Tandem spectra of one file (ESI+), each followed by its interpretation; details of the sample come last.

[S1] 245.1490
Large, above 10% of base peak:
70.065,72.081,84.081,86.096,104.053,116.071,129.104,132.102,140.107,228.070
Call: Likely formula C11H20N2O4 ([M+H]+, ion C11H21N2O4+). Likely class: Carboxylic acids and derivatives. Retention time: 59 s.
Peaks: 70.065 = C4H8N+; 72.081 = C4H10N+; 84.081 = C5H10N+; 86.096 = C5H12N+; 116.071 = C5H10NO2+; 132.102 = C6H14NO2+; 140.107 = C8H14NO+

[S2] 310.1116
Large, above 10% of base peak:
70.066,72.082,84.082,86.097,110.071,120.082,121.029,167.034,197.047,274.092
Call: Likely formula C11H19NO9 ([M+H]+, ion C11H20NO9+). Retention time: 92 s.
Ranked candidates for C11H19NO9 [M+H]+: 28% N-acetylneuraminate, CC(=O)NC1C(O)CC(O)(C(=O)O)OC1C(O)C(O)CO; 11% Aceneuramic acid, CC(=O)NC(C(O)CC(=O)C(=O)O)C(O)C(O)C(O)CO; 6% CC(=O)NC1C(O)CC2(OC1C(O)C(O)CO)OC2(O)O; 5% CC(=O)NC(C(O)C(O)CO)C1OC(O)(C(=O)O)CC1O; 4% CC(=O)NC1C(C(=O)O)OC(C(O)C(O)CO)C(O)C1O; 46% something else
Peaks: 70.066 = C4H8N+; 72.082 = C4H10N+; 84.082 = C5H10N+; 86.097 = C5H12N+; 121.029 = C7H5O2+; 167.034 = C8H7O4+; 274.092 = C11H16NO7+ loss of 2 H2O

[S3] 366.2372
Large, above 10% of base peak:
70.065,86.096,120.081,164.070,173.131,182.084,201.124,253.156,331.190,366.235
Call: Likely formula C17H33N3O4 ([M+Na]+, ion C17H33N3NaO4+). Retention time: 148 s.
Peaks: 70.065 = C4H8N+; 86.096 = C5H12N+; 120.081 = C8H10N+; 164.070 = C9H10NO2+; 366.235 = C17H33N3NaO4+ precursor

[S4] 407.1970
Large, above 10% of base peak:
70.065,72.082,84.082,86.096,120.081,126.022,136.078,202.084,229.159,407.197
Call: Level 4: C21H27FN2O5 | [M+H]+. Retention time: 171 s.
Peaks: 70.065 = C4H8N+; 72.082 = C4H10N+; 84.082 = C5H10N+; 86.096 = C5H12N+; 136.078 = C5H11FNO2+; 407.197 = C21H28FN2O5+ precursor

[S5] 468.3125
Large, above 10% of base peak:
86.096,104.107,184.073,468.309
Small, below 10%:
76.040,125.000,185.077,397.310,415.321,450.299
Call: Composition C22H47NO7P+; not identified further. Likely class: Glycerophospholipids. Retention time: 302 s.
Peaks: 76.040 = C2H6NO2+; 86.096 = C5H12N+; 104.107 = C5H14NO+; 125.000 = C2H6O4P+; 184.073 = C5H15NO4P+; 397.310 = C20H46O5P+ loss of C2HNO2; 450.299 = C22H45NO6P+ loss of H2O; 468.309 = C22H47NO7P+ precursor

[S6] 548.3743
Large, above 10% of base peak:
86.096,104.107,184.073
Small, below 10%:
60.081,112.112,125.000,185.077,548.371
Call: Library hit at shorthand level: LPC 20:2 | C28H54NO7P | [M+H]+. The chain is known only by its carbons and double bonds. (lysophosphatidylcholine). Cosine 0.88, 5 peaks. Retention time: 318 s.
Peaks: 86.096 = C5H12N+; 104.107 = C5H14NO+; 125.000 = C2H6O4P+; 184.073 = C5H15NO4P+; 548.371 = C28H55NO7P+ precursor

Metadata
Organism or sample type: Mus musculus
Instrument: Q-Exactive
Preparation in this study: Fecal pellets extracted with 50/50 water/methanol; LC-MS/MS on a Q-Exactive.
This injection: setting: On counter; genotype: LDLR knockout; latitude and longitude as deposited: 32.84 N, 117.26 W; medium: high-fat diet; dose: 8 weeks; extract: 50/50 water/methanol; treatment: room air control; material: feces; cage: 4; time: collection 7
Title: Mouse Fecal Metabolites
